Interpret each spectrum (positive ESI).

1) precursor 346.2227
strong (>30%): 85.0284 [C4H5O2+] 241.1429 [C13H21O4+] 346.2228 [precursor]
medium (5-30%): 60.0813 [C3H10N+] 80.9480 139.1120 [C9H15O+] 154.1368 157.1228 [C9H17O2+] 163.9104 175.8453 226.1620 242.1481
weak (<5%): 54.0328 54.0721 56.9468 67.9424
Annotation: CAR 10:1;O2, C17H31NO6, [M+H]+; acylcarnitine by its class-specific fragments. It comes off at 185 s.

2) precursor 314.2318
strong (>30%): 85.0285 [C4H5O2+] 314.2319 [precursor]
medium (5-30%): 60.0812 [C3H10N+] 255.1590 [C14H23O4+]
weak (<5%): 86.0318 135.1168 [C10H15+] 144.1019 149.0598 153.1274 [C10H17O+]
Annotation: C17H32NO4, seen as [M]+: CAR 10:1. It comes off at 262 s.

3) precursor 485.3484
strong (>30%): 60.0560 70.0654 [C4H8N+] 116.0705 [C5H10NO2+] 158.0923 [C6H12N3O2+] 175.1191 [C6H15N4O2+] 485.3481 [precursor]
medium (5-30%): 112.0871 [C5H10N3+] 130.0972 [C5H12N3O+]
weak (<5%): 87.1018 119.0488 [C8H7O+] 132.9354 194.9321 370.2839 454.4075
Annotation: Ion C28H45N4O3+, likely [M+H]+ of C28H44N4O3; structure open. Estimated probability 0.98. It comes off at 338 s.

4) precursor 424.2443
strong (>30%): 132.0768 [C4H10N3O2+] 424.2445 [precursor]
medium (5-30%): 90.0550 [C3H8NO2+] 158.0561 [C5H8N3O3+] 219.1018 [C13H15O3+] 247.1688 [C16H23O2+] 406.2337 [C21H32N3O5+]
weak (<5%): 90.9767 114.0661 133.0800 191.1067 214.0823 220.9346 275.1623 350.1707 407.2378
Annotation: Best ion formula, uncertain: C21H34N3O6+. Class: Carboxylic acids and derivatives. Estimated probability 0.74. It comes off at 240 s.

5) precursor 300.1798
strong (>30%): 55.0184 [C3H3O+] 69.0702 [C5H9+] 83.0857 [C6H11+] 130.0497 [C5H8NO3+] 135.1167 [C10H15+] 148.0606 [C5H10NO4+] 153.1276 [C10H17O+] 264.2692
medium (5-30%): 57.0703 [C4H9+] 81.0701 [C6H9+] 84.0446 [C4H6NO+] 89.0596 [C4H9O2+] 93.0697 [C7H9+] 95.0857 [C7H11+] 97.0649 [C6H9O+] 102.0549 [C4H8NO2+] 107.0856 [C8H11+] 164.9207 204.9332 236.9215 254.9319 282.2798
Annotation: The ion is C15H26NO5+. Class: Carboxylic acids and derivatives. Estimated probability 1.00. It comes off at 272 s.

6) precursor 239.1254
strong (>30%): 89.0598 [C4H9O2+] 239.1254 [precursor]
medium (5-30%): 84.9600 133.0860 [C6H13O3+]
weak (<5%): 81.0697 [C6H9+] 87.0439 [C4H7O2+] 95.0849 [C7H11+] 105.0334 [C7H5O+] 123.0797 [C8H11O+] 143.0256 147.1182 163.0757 165.0895 [C8H14NaO2+] 179.1069 [C11H15O2+]
Annotation: Ion C11H20NaO4+, likely [M+Na]+ of C11H20O4; structure open. Another ion of the same compound would help confirm this. Estimated probability 0.93. It comes off at 275 s.

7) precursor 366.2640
strong (>30%): 85.0285 [C4H5O2+] 366.2640 [precursor]
medium (5-30%): 60.0812 [C3H10N+] 67.0546 [C5H7+] 81.0700 [C6H9+] 90.9766 93.0697 [C7H9+] 95.0855 [C7H11+] 121.1010 [C9H13+] 163.1482 [C12H19+] 187.1475 [C14H19+]
weak (<5%): 79.0544 107.0854 [C8H11+] 109.1011 [C8H13+] 144.1018 [C7H14NO2+] 145.1013 157.0496 205.1585
Annotation: The ion is C21H36NO4+. Estimated probability 1.00. It comes off at 302 s.

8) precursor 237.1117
strong (>30%): 135.0803 [C9H11O+] 195.1017 [C11H15O3+]
medium (5-30%): 149.0967 [C10H13O+] 177.0911 [C11H13O2+] 179.1067 [C11H15O2+] 213.9226 237.1115 [precursor]
weak (<5%): 81.0704 83.0858 87.0441 [C4H7O2+] 90.9766 95.0861 107.9669 131.0850 159.1172 172.9775 191.1068 193.0859 213.9690
Annotation: Ion C13H17O4+, likely [M+H]+ of C13H16O4; structure open. Estimated probability 0.86. It comes off at 244 s.

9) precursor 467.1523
strong (>30%): 291.1198 [C14H20NaO5+]
medium (5-30%): 76.0395 292.1221 319.2419 337.2526 412.2830 413.2866
weak (<5%): 55.0550 57.0889 158.0819 187.1154 188.8575 209.1344 213.1636 229.2571 262.9212 303.7950 338.2555 346.8160 358.9007
Annotation: Ion C20H28NaO11+, likely [M+Na]+ of C20H28O11; structure open. Another ion of the same compound would help confirm this. Estimated probability 0.92. It comes off at 271 s.

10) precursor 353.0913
strong (>30%): 211.0275 [C7H7N4O2S+] 353.0914 [precursor]
medium (5-30%): 90.9765 108.0440 [C6H6NO+] 134.0600 [C8H8NO+] 155.0686 [C6H9N3O2+•] 156.0770 [C6H10N3O2+] 198.0220 [C8H8NO3S+] 229.0381 [C7H9N4O3S+] 287.1140 [C14H15N4O3+]
weak (<5%): 60.0581 90.8879 260.9535
Annotation: Ion C14H17N4O5S+, likely [M+H]+ of C14H16N4O5S; structure open. Class: Benzene and substituted derivatives. Estimated probability 0.93. It comes off at 222 s.
Possible structures for C14H16N4O5S [M+H]+ (probability): COc1cc(NS(=O)(=O)c2ccc(NC(C)=O)cc2)nc(OC)n1 47%; N4-Acetylsulfadimethoxine, COc1cc(OC)nc(NS(=O)(=O)c2ccc(NC(C)=O)cc2)n1 13%; N4-Acetylsulfadoxine, COc1ncnc(NS(=O)(=O)c2ccc(NC(C)=O)cc2)c1OC 4%; something else 36%

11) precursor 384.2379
strong (>30%): 85.0285 [C4H5O2+] 221.1174 [C13H17O3+]
medium (5-30%): 101.0234 [C4H5O3+] 175.1118 [C12H15O+] 203.1071 [C13H15O2+] 222.1218 277.1794 [C17H25O3+] 349.2009 [C20H29O5+] 367.2105 [C20H31O6+]
weak (<5%): 57.0703 95.0852 95.9277 119.0490 133.1014 161.0964 278.1826
Annotation: Best ion formula, uncertain: C20H34NO6+. Estimated probability 0.72. It comes off at 352 s.

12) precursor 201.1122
strong (>30%): 95.0856 [C7H11+] 119.0856 [C9H11+] 137.0962 [C9H13O+]
medium (5-30%): 67.0546 [C5H7+] 91.0543 [C7H7+] 93.0699 [C7H9+] 101.0234 [C4H5O3+] 109.1013 [C8H13+] 128.9504 131.9741 146.9616 147.0806 [C10H11O+] 149.9849 155.1071 [C9H15O2+] 155.9747 159.9702 165.0911 [C10H13O2+] 177.9554 183.1016 [C10H15O3+] 201.1122 [precursor]
weak (<5%): 69.0338 120.0890
Annotation: The ion is C10H17O4+. Possibly formed in the source. Estimated probability 1.00. It comes off at 164 s.

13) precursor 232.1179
strong (>30%): 83.0856 [C6H11+] 84.9597 111.0805 [C7H11O+] 168.1019 [C9H14NO2+] 175.0966 [C8H15O4+] 176.9386 186.1124 [C9H16NO3+] 214.1077 [C10H16NO4+]
medium (5-30%): 76.0396 [C2H6NO2+] 129.0908 [C7H13O2+] 140.1069 [C8H14NO+] 157.0863 [C8H13O3+] 158.9285 186.9234 194.9493 204.9329 208.9553 214.9176 222.9445
weak (<5%): 55.0547 [C4H7+] 102.9702 139.0753 [C8H11O2+]
Annotation: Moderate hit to Suberyl glycine, O=C(O)CCCCCCC(O)=NCC(=O)O; C10H17NO5 as [M+H]+. The formula is firmer than the structure. It comes off at 119 s.

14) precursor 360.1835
strong (>30%): 130.0499 [C5H8NO3+]
medium (5-30%): 55.0548 [C4H7+] 67.0546 [C5H7+] 76.0218 [C2H6NS+] 81.0700 [C6H9+] 84.0446 [C4H6NO+] 88.0394 [C3H6NO2+] 95.0856 [C7H11+] 109.0649 [C7H9O+] 109.1012 [C8H13+] 118.0322 [C4H8NOS+] 122.0270 [C3H8NO2S+] 146.0270 [C5H8NO2S+] 161.1328 [C12H17+] 164.0374 [C5H10NO3S+] 169.1043 [C10H17S+] 171.1207 [C10H19S+] 179.1428 [C12H19O+] 195.1195 [C12H19S+] 254.1584 314.1787 [C16H28NO3S+]
weak (<5%): 69.0701
Annotation: Ion C17H30NO5S+, likely [M+H]+ of C17H29NO5S; structure open. Class: Carboxylic acids and derivatives. Estimated probability 0.83. It comes off at 304 s.
Possible structures for C17H29NO5S [M+H]+ (probability): CCCCCCCC=CC(CC(=O)O)SCC(NC(C)=O)C(=O)O (in silico) 10%; CCCCCCCCC1OC(=O)CC1SCC(NC(C)=O)C(=O)O (in silico) 3%; something else 87%

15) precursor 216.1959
strong (>30%): 69.0702 [C5H9+] 81.0702 [C6H9+] 83.0857 [C6H11+] 97.1011 [C7H13+] 107.0854 [C8H11+] 157.0262 157.1012 163.1482 [C12H19+] 181.1588 [C12H21O+]
medium (5-30%): 55.0548 [C4H7+] 71.0857 [C5H11+] 80.9479 93.0697 [C7H9+] 95.0855 [C7H11+] 97.0648 [C6H9O+] 111.0803 [C7H11O+] 121.1008 [C9H13+] 123.1167 [C9H15+] 125.0958 171.1171 198.1857 [C12H24NO+] 216.1959 [precursor]
Annotation: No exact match. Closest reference: 12-Hydroxy lauric acid, O=C(O)CCCCCCCCCCCO ([M+H]+ 217.1798), shifted by -0.9840 (+HN -O). Formula C12H25NO2, [M+H]+. Likely change: O replaced by NH (such as acid to amide). Treat the relationship as a lead only. It comes off at 242 s.

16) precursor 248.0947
strong (>30%): 107.0491 [C7H7O+] 135.0439 [C8H7O2+] 171.0649 [C8H11O4+] 231.0686 [C10H15O4S+]
medium (5-30%): 79.0544 [C6H7+] 83.0493 [C5H7O+] 84.9598 95.0490 [C6H7O+] 109.0284 [C6H5O2+] 125.0598 [C7H9O2+] 153.0546 [C8H9O3+] 192.9106 210.9206 224.9275 230.1174 238.9158 248.0980 [precursor]
weak (<5%): 86.0964 102.9704 106.0649 [C7H8N+] 111.0439 [C6H7O2+] 232.0723
Annotation: Best ion formula, uncertain: C10H18NO4S+. Estimated probability 0.80. It comes off at 40 s.

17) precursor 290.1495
strong (>30%): 148.1122 [C10H14N+] 290.1496 [precursor]
medium (5-30%): 131.0856 [C10H11+] 176.1072 [C11H14NO+] 262.1553 [C14H20N3O2+]
weak (<5%): 87.0553 [C3H7N2O+] 90.0550 115.0502 132.0770 [C4H10N3O2+] 149.1158 188.0709 198.0875 261.1111
Annotation: Best formula C15H19N3O3 as [M+H]+; not identified further. It comes off at 174 s.

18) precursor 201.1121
strong (>30%): 119.0856 [C9H11+] 137.0961 [C9H13O+]
medium (5-30%): 67.0547 [C5H7+] 91.0542 [C7H7+] 93.0700 [C7H9+] 95.0856 [C7H11+] 101.0235 [C4H5O3+] 109.1009 [C8H13+] 115.9792 128.9510 131.9743 135.9453 146.9612 147.0805 [C10H11O+] 149.9848 155.1067 [C9H15O2+] 155.9744 159.9693 165.0910 [C10H13O2+] 177.9563 183.1019 [C10H15O3+] 201.1123 [precursor]
Annotation: The ion is C10H17O4+. Estimated probability 1.00. It comes off at 208 s.

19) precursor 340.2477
strong (>30%): 85.0285 [C4H5O2+] 340.2485 [precursor]
medium (5-30%): 60.0813 [C3H10N+] 80.9481 81.0700 [C6H9+] 95.0857 [C7H11+] 281.1743 [C16H25O4+]
weak (<5%): 109.1011 144.1024 161.1328 222.9449 276.9532 308.2334
Annotation: Lipid: CAR 12:2 (C19H33NO4, [M+H]+). Double-bond position and branching are not determined. It comes off at 293 s.

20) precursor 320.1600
strong (>30%): 161.0963 [C11H13O+] 320.1600 [precursor]
medium (5-30%): 119.0493 [C8H7O+] 132.0772 [C4H10N3O2+] 188.1076 [C12H14NO+] 302.1497 [C16H20N3O3+]
weak (<5%): 61.9348 72.9603 103.9129 160.1126 [C11H14N+] 178.1224 [C11H16NO+] 232.7815 273.1301 297.1968
Annotation: Best ion formula, uncertain: C16H22N3O4+. Another ion of the same compound would help confirm this. Estimated probability 0.57. It comes off at 152 s.

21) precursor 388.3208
strong (>30%): 91.0543 [C7H7+] 93.0697 [C7H9+] 99.0441 [C5H7O2+] 105.0697 [C8H9+] 388.3219 [precursor]
medium (5-30%): 55.0547 [C4H7+] 67.0546 [C5H7+] 79.0544 [C6H7+] 81.0700 [C6H9+] 85.0285 [C4H5O2+] 95.0856 [C7H11+] 97.0648 [C6H9O+] 107.0856 [C8H11+] 109.1013 [C8H13+] 117.0700 [C9H9+] 119.0857 [C9H11+] 129.0699 [C10H9+] 131.0856 [C10H11+] 133.1010 [C10H13+] 145.1013 [C11H13+] 147.1167 [C11H15+] 329.2472 [C22H33O2+]
Annotation: The ion is C25H42NO2+. Estimated probability 0.99. It comes off at 384 s.

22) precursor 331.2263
strong (>30%): 149.0598 [C9H9O2+]
medium (5-30%): 81.0701 [C6H9+] 95.0855 [C7H11+] 105.0700 [C8H9+] 107.0852 [C8H11+] 112.0716 133.1013 [C10H13+] 135.1167 [C10H15+] 147.1166 [C11H15+] 161.1329 [C12H17+] 175.1131 175.1484 [C13H19+] 229.1924 271.1065 308.9005 313.2156 [C21H29O2+] 331.2242 [precursor]
weak (<5%): 73.9682 249.1464
Annotation: The ion is C21H31O3+. Estimated probability 0.99. It comes off at 255 s.

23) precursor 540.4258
strong (>30%): 102.0913 [C5H12NO+] 123.1168 [C9H15+] 283.2626 [C18H35O2+] 340.3212 [C21H42NO2+] 540.4260 [precursor]
medium (5-30%): 81.0700 [C6H9+] 84.0809 [C5H10N+] 104.1069 [C5H14NO+] 184.0733 [C9H12O4+•] 341.3247
weak (<5%): 57.0703 62.0605 67.0546 86.0964 95.0856 105.1102 128.1071 185.0770 200.9519 284.2658 300.2889 366.3375
Annotation: Ion C31H58NO6+, likely [M+H]+ of C31H57NO6; structure open. Class: Fatty Acyls. Estimated probability 0.94. It comes off at 434 s.
Possible structures for C31H57NO6 [M+H]+ (probability): CCCCCCCCCCCCCCCC(=O)OCCN1C(C)(C)CC(OC(=O)CCC(=O)O)CC1(C)C (in silico) 23%; something else 77%

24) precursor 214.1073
strong (>30%): 83.0856 [C6H11+] 84.9597 88.0757 [C4H10NO+] 111.0804 [C7H11O+] 168.1022 [C9H14NO2+] 175.0966 [C8H15O4+] 176.9386 204.9347
medium (5-30%): 74.0061 93.0704 [C7H9+] 95.0856 [C7H11+] 102.9703 120.9805 139.0753 [C8H11O2+] 140.1071 [C8H14NO+] 149.9410 157.0862 [C8H13O3+ (*C(=O)CCCCCCC(=O)O)] 158.9279 172.9424 186.1135 [C9H16NO3+] 190.9534 194.9489
Annotation: Best structure, with high confidence: Suberyl glycine, O=C(O)CCCCCCC(=O)NCC(=O)O (C10H17NO5, [M+H-H2O]+). Estimated probability 0.91. It comes off at 120 s.
Possible structures for C10H17NO5 [M+H-H2O]+ (probability): Suberyl glycine, O=C(O)CCCCCCC(=O)NCC(=O)O 91%; something else 9%

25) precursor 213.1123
strong (>30%): 109.0648 [C7H9O+] 135.0804 [C9H11O+] 195.1018 [C11H15O3+]
medium (5-30%): 71.0495 [C4H7O+] 84.9601 88.0759 121.1013 [C9H13+] 135.1172 [C10H15+] 149.0960 [C10H13O+] 149.9405 151.0754 [C9H11O2+] 153.0912 [C9H13O2+] 169.0860 [C9H13O3+]
weak (<5%): 83.0218 93.0699 [C7H9+] 107.0857 [C8H11+] 153.1271
Annotation: The ion is C11H17O4+. Estimated probability 1.00. It comes off at 200 s.
